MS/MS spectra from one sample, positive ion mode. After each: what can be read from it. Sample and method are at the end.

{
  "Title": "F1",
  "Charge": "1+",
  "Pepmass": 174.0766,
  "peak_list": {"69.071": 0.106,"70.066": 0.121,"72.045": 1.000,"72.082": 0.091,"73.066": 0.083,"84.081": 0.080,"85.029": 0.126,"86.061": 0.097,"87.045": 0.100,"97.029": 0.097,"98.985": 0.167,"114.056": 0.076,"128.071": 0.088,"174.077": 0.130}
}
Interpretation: Ion formula C7H12NO4+; adduct and structure open. Eluted at 164 s.
Peak formulas, by exact mass: 174.077 = C7H12NO4+ (precursor); 128.071 = C6H10NO2+ loss of CH2O2; 114.056 = C5H8NO2+ loss of C2H4O2; 97.029 = C5H5O2+ loss of C2H7NO2; 87.045 = C4H7O2+ loss of C3H5NO2; 86.061 = C4H8NO+ loss of C3H4O3; 85.029 = C4H5O2+ loss of C3H7NO2; 84.081 = C5H10N+ loss of C2H2O4; 73.066 = C4H9O+ loss of C3H3NO3; 72.082 = C4H10N+ loss of C3H2O4; 72.045 = C3H6NO+ loss of C4H6O3; 70.066 = C4H8N+ loss of C3H4O4; 69.071 = C5H9+ loss of C2H3NO4

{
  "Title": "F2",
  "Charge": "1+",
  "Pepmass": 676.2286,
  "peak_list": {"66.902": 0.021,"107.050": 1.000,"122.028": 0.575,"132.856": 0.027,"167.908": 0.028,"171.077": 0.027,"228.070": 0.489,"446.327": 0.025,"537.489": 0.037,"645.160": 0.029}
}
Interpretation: Unknown. Eluted at 162 s.

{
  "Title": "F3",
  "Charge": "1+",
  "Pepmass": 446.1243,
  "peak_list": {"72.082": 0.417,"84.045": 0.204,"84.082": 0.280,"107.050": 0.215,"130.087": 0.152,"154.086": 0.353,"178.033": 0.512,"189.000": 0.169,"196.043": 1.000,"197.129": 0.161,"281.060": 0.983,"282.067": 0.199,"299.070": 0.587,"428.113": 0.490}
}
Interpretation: Likely formula C17H23N3O9S ([M+H]+, ion C17H24N3O9S+). Eluted at 159 s.
Peak formulas, by exact mass: 299.070 = C12H15N2O5S+ loss of C5H9NO4; 281.060 = C12H13N2O4S+ loss of C5H11NO5; 197.129 = C10H17N2O2+; 196.043 = C9H10NO2S+; 178.033 = C9H8NOS+; 154.086 = C8H12NO2+; 130.087 = C6H12NO2+; 107.050 = C7H7O+; 84.082 = C5H10N+; 84.045 = C4H6NO+; 72.082 = C4H10N+

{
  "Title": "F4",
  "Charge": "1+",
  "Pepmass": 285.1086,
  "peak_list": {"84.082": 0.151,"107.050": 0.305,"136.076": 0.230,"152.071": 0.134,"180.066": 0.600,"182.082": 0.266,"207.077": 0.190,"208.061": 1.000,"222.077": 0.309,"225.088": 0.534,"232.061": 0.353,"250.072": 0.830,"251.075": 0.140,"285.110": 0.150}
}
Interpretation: Ion formula C12H17N2O6+; adduct and structure open. Eluted at 160 s.
Peak formulas, by exact mass: 285.110 = C12H17N2O6+ (precursor); 250.072 = C12H12NO5+ loss of H2O + NH3; 232.061 = C12H10NO4+ loss of 2 H2O + NH3; 225.088 = C10H13N2O4+ loss of C2H4O2; 222.077 = C11H12NO4+ loss of CH5NO2; 208.061 = C10H10NO4+ loss of C2H7NO2; 207.077 = C10H11N2O3+ loss of C2H6O3; 182.082 = C9H12NO3+ loss of C3H5NO3; 180.066 = C9H10NO3+ loss of C3H7NO3; 152.071 = C8H10NO2+ loss of C4H7NO4; 136.076 = C8H10NO+ loss of C4H7NO5; 107.050 = C7H7O+ loss of C5H10N2O5; 84.082 = C5H10N+

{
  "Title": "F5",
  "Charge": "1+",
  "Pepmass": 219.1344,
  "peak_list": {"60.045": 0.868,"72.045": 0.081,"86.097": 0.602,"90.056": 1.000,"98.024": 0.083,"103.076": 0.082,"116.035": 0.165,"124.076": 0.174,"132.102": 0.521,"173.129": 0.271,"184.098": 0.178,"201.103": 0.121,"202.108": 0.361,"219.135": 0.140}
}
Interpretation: Likely formula C9H18N2O4 ([M+H]+, ion C9H19N2O4+). Eluted at 172 s.
Peak formulas, by exact mass: 219.135 = C9H19N2O4+ (precursor); 202.108 = C9H16NO4+ loss of NH3; 184.098 = C9H14NO3+ loss of H2O + NH3; 173.129 = C8H17N2O2+ loss of CH2O2; 132.102 = C6H14NO2+ loss of C3H5NO2; 124.076 = C7H10NO+ loss of C2H9NO3; 116.035 = C4H6NO3+ loss of C5H13NO; 103.076 = C5H11O2+ loss of C4H8N2O2; 98.024 = C4H4NO2+ loss of C5H15NO2; 90.056 = C3H8NO2+ loss of C6H11NO2; 86.097 = C5H12N+ loss of C4H7NO4; 72.045 = C3H6NO+ loss of C6H13NO3; 60.045 = C2H6NO+ loss of C7H13NO3
Possible structures for C9H18N2O4 [M+H]+ (probability): Pantothenamide, CC(C)(CO)C(O)C(=O)NCCC(N)=O (0.47); CC(C)(CN)C(O)C(=O)NCCC(=O)O (0.04); other (0.49)

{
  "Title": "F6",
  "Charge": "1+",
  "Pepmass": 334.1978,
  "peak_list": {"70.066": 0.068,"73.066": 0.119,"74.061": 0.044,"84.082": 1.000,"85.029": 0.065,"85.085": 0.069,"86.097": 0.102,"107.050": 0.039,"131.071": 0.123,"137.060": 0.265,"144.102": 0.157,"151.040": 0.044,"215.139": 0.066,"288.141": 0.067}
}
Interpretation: Likely formula C14H27N3O6 ([M+H]+, ion C14H28N3O6+). Eluted at 161 s.
Peak formulas, by exact mass: 151.040 = C8H7O3+ loss of C6H21N3O3; 144.102 = C7H14NO2+ loss of C7H14N2O4; 137.060 = C8H9O2+ loss of C6H19N3O4; 131.071 = C6H11O3+; 86.097 = C5H12N+; 85.029 = C4H5O2+; 84.082 = C5H10N+; 74.061 = C3H8NO+; 73.066 = C4H9O+; 70.066 = C4H8N+

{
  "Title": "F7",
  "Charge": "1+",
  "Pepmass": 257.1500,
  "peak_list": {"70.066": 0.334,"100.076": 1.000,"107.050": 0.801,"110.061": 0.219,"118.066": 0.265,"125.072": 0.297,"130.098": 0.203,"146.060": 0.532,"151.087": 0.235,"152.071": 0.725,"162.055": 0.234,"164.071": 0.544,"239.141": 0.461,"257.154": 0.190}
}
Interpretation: Ion formula C12H21N2O4+; adduct and structure open. Eluted at 153 s.
Peak formulas, by exact mass: 257.154 = C12H21N2O4+ (precursor); 239.141 = C12H19N2O3+ loss of H2O; 164.071 = C9H10NO2+ loss of C3H11NO2; 162.055 = C9H8NO2+ loss of C3H13NO2; 152.071 = C8H10NO2+ loss of C4H11NO2; 151.087 = C8H11N2O+ loss of C4H10O3; 146.060 = C9H8NO+ loss of C3H13NO3; 125.072 = C6H9N2O+ loss of C6H12O3; 118.066 = C8H8N+ loss of C4H13NO4; 110.061 = C6H8NO+ loss of C6H13NO3; 107.050 = C7H7O+ loss of C5H14N2O3; 100.076 = C5H10NO+ loss of C7H11NO3; 70.066 = C4H8N+ loss of C8H13NO4

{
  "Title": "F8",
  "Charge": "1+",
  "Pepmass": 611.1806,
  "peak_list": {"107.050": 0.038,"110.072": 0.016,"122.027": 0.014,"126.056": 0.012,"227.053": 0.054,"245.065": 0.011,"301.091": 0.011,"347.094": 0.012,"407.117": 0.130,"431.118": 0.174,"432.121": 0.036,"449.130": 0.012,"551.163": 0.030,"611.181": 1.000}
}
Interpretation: Likely formula C22H36O18 ([M+Na]+, ion C22H36NaO18+). Eluted at 158 s.
Peak formulas, by exact mass: 611.181 = C22H36NaO18+ (precursor); 551.163 = C22H31O16+ loss of H5NaO2; 449.130 = C16H26NaO13+ loss of C6H10O5; 431.118 = C16H24NaO12+ loss of C6H12O6; 407.117 = C14H24NaO12+; 301.091 = C11H18NaO8+; 245.065 = C8H14NaO7+; 227.053 = C8H12NaO6+; 107.050 = C7H7O+

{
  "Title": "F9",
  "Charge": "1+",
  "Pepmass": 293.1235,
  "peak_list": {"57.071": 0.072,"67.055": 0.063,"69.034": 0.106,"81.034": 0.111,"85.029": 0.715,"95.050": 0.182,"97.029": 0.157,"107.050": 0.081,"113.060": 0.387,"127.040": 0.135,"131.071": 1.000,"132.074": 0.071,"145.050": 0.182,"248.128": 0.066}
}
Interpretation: Likely formula C12H20O8 ([M+H]+, ion C12H21O8+). Eluted at 155 s.
Peak formulas, by exact mass: 145.050 = C6H9O4+ loss of C6H12O4; 131.071 = C6H11O3+ loss of C6H10O5; 127.040 = C6H7O3+ loss of C6H14O5; 113.060 = C6H9O2+ loss of C6H12O6; 107.050 = C7H7O+ loss of C5H14O7; 97.029 = C5H5O2+ loss of C7H16O6; 95.050 = C6H7O+ loss of C6H14O7; 85.029 = C4H5O2+; 81.034 = C5H5O+; 69.034 = C4H5O+; 67.055 = C5H7+; 57.071 = C4H9+
Possible structures for C12H20O8 [M+H]+ (probability): CC1(C)COC(=O)C1OC1OC(CO)C(O)C(O)C1O (0.20); other (0.80)

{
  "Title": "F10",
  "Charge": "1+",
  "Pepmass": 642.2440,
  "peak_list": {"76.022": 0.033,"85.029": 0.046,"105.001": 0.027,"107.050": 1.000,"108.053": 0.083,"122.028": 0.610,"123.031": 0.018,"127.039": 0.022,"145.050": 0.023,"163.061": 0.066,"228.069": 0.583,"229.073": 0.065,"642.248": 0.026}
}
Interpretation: Unknown. Eluted at 158 s.

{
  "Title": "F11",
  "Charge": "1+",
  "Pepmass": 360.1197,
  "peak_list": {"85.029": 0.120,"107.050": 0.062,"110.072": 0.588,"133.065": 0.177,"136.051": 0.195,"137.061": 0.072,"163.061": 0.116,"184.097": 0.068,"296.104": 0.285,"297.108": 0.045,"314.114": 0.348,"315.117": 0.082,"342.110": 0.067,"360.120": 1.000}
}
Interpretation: Likely formula C17H17N3O6 ([M+H]+, ion C17H18N3O6+). Eluted at 169 s.
Peak formulas, by exact mass: 360.120 = C17H18N3O6+ (precursor); 342.110 = C17H16N3O5+ loss of H2O; 314.114 = C16H16N3O4+ loss of CH2O2; 296.104 = C16H14N3O3+ loss of CH2O2 + H2O; 184.097 = C9H14NO3+ loss of C8H4N2O3; 163.061 = C6H11O5+ loss of C11H7N3O; 137.061 = C8H9O2+; 136.051 = C6H6N3O+; 133.065 = C9H9O+; 110.072 = C5H8N3+; 107.050 = C7H7O+; 85.029 = C4H5O2+

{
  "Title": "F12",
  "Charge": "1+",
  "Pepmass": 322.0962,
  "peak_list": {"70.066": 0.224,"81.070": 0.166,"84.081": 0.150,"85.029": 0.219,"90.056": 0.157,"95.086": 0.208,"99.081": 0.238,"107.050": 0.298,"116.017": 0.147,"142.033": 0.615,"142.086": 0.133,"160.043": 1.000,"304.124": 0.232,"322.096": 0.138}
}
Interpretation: Likely formula C12H19NO7S ([M+H]+, ion C12H20NO7S+). Eluted at 170 s.
Peak formulas, by exact mass: 322.096 = C12H20NO7S+ (precursor); 160.043 = C6H10NO2S+ loss of C6H10O5; 142.086 = C7H12NO2+ loss of C5H8O5S; 142.033 = C6H8NOS+ loss of C6H12O6; 116.017 = C4H6NOS+; 107.050 = C7H7O+; 99.081 = C6H11O+; 95.086 = C7H11+; 90.056 = C3H8NO2+; 85.029 = C4H5O2+; 84.081 = C5H10N+; 81.070 = C6H9+; 70.066 = C4H8N+

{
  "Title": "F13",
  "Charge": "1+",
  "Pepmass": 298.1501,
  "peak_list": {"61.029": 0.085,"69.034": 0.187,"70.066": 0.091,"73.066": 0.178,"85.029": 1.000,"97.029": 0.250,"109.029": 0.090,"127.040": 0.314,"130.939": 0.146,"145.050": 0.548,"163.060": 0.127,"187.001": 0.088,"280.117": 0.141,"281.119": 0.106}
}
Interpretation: Likely formula C11H20O8 ([M+NH4]+, ion C11H24NO8+). Likely class: Fatty Acyls. Eluted at 172 s.
Peak formulas, by exact mass: 163.060 = C6H11O5+ loss of C5H13NO3; 145.050 = C6H9O4+ loss of C5H15NO4; 127.040 = C6H7O3+ loss of C5H17NO5; 109.029 = C6H5O2+ loss of C5H19NO6; 97.029 = C5H5O2+; 85.029 = C4H5O2+; 73.066 = C4H9O+; 69.034 = C4H5O+; 61.029 = C2H5O2+

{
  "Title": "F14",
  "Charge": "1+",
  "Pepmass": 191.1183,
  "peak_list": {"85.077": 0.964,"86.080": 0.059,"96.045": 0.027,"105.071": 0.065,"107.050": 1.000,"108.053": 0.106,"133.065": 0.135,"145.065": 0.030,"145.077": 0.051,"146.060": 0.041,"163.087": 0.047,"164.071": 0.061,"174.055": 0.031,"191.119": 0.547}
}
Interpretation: Ion formula C11H15N2O+; adduct and structure open. Eluted at 166 s.
Peak formulas, by exact mass: 191.119 = C11H15N2O+ (precursor); 163.087 = C9H11N2O+ loss of C2H4; 146.060 = C9H8NO+ loss of C2H7N; 145.077 = C9H9N2+ loss of C2H6O; 133.065 = C9H9O+ loss of C2H6N2; 107.050 = C7H7O+ loss of C4H8N2; 105.071 = C8H9+ loss of C3H6N2O; 85.077 = C4H9N2+ loss of C7H6O

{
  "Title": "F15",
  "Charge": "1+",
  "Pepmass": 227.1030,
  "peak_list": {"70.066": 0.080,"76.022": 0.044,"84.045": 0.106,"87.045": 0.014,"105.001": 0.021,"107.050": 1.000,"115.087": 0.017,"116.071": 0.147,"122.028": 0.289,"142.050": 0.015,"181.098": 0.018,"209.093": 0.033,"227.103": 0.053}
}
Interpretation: Ion formula C10H15N2O4+; adduct and structure open. Eluted at 157 s.
Peak formulas, by exact mass: 227.103 = C10H15N2O4+ (precursor); 116.071 = C5H10NO2+ loss of C5H5NO2; 107.050 = C7H7O+ loss of C3H8N2O3; 84.045 = C4H6NO+ loss of C6H9NO3; 70.066 = C4H8N+ loss of C6H7NO4

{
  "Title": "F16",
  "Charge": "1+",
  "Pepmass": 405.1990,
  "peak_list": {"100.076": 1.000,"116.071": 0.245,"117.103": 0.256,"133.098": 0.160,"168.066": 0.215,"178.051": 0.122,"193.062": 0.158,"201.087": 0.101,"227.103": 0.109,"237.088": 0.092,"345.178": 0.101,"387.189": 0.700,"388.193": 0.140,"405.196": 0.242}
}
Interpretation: Likely formula C16H28N4O8 ([M+H]+, ion C16H29N4O8+). Eluted at 173 s.
Peak formulas, by exact mass: 405.196 = C16H29N4O8+ (precursor); 387.189 = C16H27N4O7+ loss of H2O; 227.103 = C10H15N2O4+ loss of C6H14N2O4; 201.087 = C8H13N2O4+; 193.062 = C9H9N2O3+; 178.051 = C9H8NO3+; 168.066 = C8H10NO3+; 133.098 = C5H13N2O2+; 117.103 = C5H13N2O+; 116.071 = C5H10NO2+; 100.076 = C5H10NO+
Possible structures for C16H28N4O8 [M+H]+ (probability): CC(=O)NCCCNC(=O)CC(O)(CC(=O)NCCCN(O)C(C)=O)C(=O)O (0.47); other (0.53)

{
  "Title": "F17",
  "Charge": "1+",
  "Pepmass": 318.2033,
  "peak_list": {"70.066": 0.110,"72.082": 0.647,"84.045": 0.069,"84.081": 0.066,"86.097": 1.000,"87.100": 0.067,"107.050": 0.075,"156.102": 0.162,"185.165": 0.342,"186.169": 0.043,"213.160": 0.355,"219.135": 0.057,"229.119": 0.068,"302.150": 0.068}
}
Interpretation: Likely formula C14H27N3O5 ([M+H]+, ion C14H28N3O5+). Likely class: Polypeptides. Eluted at 165 s.
Peak formulas, by exact mass: 229.119 = C10H17N2O4+ loss of C4H11NO; 219.135 = C9H19N2O4+ loss of C5H9NO; 213.160 = C11H21N2O2+ loss of C3H7NO3; 185.165 = C10H21N2O+ loss of C4H7NO4; 156.102 = C8H14NO2+ loss of C6H14N2O3; 107.050 = C7H7O+; 86.097 = C5H12N+; 84.081 = C5H10N+; 84.045 = C4H6NO+; 72.082 = C4H10N+; 70.066 = C4H8N+
Possible structures for C14H27N3O5 [M+H]+ (probability): Val-Ile-Ser, CCC(C)C(NC(=O)C(N)C(C)C)C(=O)NC(CO)C(=O)O (0.13); Val-Leu-Ser, CC(C)CC(NC(=O)C(N)C(C)C)C(=O)NC(CO)C(=O)O (0.06); Ile-Val-Ser, CCC(C)C(N)C(=O)NC(C(=O)NC(CO)C(=O)O)C(C)C (0.06); Leu-Val-Ser, CC(C)CC(N)C(=O)NC(C(=O)NC(CO)C(=O)O)C(C)C (0.03); other (0.72)

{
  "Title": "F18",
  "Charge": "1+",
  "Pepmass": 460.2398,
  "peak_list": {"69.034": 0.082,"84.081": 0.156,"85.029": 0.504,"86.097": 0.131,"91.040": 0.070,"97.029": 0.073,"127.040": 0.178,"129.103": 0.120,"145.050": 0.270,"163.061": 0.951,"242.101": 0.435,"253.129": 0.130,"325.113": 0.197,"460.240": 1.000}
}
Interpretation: Likely formula C18H34O12 ([M+NH4]+, ion C18H38NO12+). Eluted at 155 s.
Peak formulas, by exact mass: 460.240 = C18H38NO12+ (precursor); 253.129 = C10H21O7+; 163.061 = C6H11O5+; 145.050 = C6H9O4+; 127.040 = C6H7O3+; 97.029 = C5H5O2+; 91.040 = C3H7O3+; 85.029 = C4H5O2+; 69.034 = C4H5O+

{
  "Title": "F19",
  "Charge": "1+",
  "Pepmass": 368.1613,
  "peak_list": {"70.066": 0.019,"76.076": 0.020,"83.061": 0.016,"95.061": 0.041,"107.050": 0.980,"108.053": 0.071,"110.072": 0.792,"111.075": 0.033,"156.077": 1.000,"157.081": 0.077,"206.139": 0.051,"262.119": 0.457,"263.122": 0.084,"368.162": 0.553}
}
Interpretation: Best formula C20H21N3O4 as [M+H]+; not identified further. Eluted at 152 s.
Peak formulas, by exact mass: 368.162 = C20H22N3O4+ (precursor); 262.119 = C13H16N3O3+ loss of C7H6O; 156.077 = C6H10N3O2+; 110.072 = C5H8N3+; 107.050 = C7H7O+; 95.061 = C5H7N2+

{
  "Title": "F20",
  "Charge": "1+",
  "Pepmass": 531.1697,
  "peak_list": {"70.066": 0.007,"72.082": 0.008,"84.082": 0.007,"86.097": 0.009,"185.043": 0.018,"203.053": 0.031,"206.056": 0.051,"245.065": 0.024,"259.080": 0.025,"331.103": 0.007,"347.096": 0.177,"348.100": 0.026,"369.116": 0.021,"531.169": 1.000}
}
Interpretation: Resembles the [M+Na]+ spectrum of 3-[4-(beta-D-Glucopyranosyloxy)-3,5-dimethoxyphenyl]-2-propen-1-yl beta-D-glucopyranoside (COc1cc(C=CCOC2OC(CO)C(O)C(O)C2O)cc(OC)c1OC1OC(CO)C(O)C(O)C1O, m/z 557.1841); the precursor differs by -C2H2. Ion C21H32NaO14+, neutral C21H32O14. Probably C2H2 fewer; the site is not known. The scaffold is a hypothesis. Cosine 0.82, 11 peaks. Eluted at 165 s.
Peak formulas, by exact mass: 531.169 = C21H32NaO14+ (precursor); 369.116 = C15H22NaO9+ loss of C6H10O5; 347.096 = C12H20NaO10+ loss of C9H12O4; 331.103 = C14H19O9+; 259.080 = C9H16NaO7+; 245.065 = C8H14NaO7+; 206.056 = C9H11NaO4+•; 203.053 = C6H12NaO6+; 185.043 = C6H10NaO5+

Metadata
Organism or sample type: Cyrtopodium glutiniferum
MS platform: Q Exactive Plus
Preparation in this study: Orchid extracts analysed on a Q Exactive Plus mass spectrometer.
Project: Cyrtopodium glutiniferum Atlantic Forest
